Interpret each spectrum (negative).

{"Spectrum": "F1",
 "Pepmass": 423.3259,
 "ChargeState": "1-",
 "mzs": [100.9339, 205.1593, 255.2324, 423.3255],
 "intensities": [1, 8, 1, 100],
 "ion": ["", "C14H21O-", "C16H31O2-", "C29H43O2- (precursor)"]}
Likely formula C29H44O2 ([M-H]-, ion C29H43O2-). Likely class: Benzene and substituted derivatives. tR 6.6 min. Energy setting: 30.

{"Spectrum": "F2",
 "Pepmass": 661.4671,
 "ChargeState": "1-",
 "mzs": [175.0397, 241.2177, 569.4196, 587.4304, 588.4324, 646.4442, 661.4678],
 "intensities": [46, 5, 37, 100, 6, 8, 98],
 "ion": ["C10H7O3-", "C15H29O2-", "C36H57O5- (C3H8O3 lost)", "C36H59O6- (C3H6O2 lost)", "", "", "C39H65O8- (precursor)"]}
Ion formula C39H65O8-; adduct and structure open. Likely class: Cinnamic acids and derivatives. tR 6.6 min. Energy setting: 30.

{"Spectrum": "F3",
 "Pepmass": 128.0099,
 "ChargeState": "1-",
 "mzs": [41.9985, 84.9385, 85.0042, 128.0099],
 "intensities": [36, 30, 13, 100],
 "ion": ["CNO- (C2H2N2O2 lost)", "", "C2HN2O2- (HNCO lost)", "C3H2N3O3- (precursor)"]}
Ion formula C3H2N3O3-; adduct and structure open. tR 6.6 min. Energy setting: 30.

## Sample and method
Organism: Mus musculus
Acquired on: Thermo Orbitrap Exploris 120
Preparation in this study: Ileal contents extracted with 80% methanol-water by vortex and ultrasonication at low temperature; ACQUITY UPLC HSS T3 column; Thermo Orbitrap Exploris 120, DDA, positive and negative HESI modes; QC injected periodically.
Treatment: sodium fluoride (gavage)
Dose: 12 mg/kg
Strain: C57BL/6J
Extract: 80% methanol-water
Time: 8 weeks
Material: ileal contents
Data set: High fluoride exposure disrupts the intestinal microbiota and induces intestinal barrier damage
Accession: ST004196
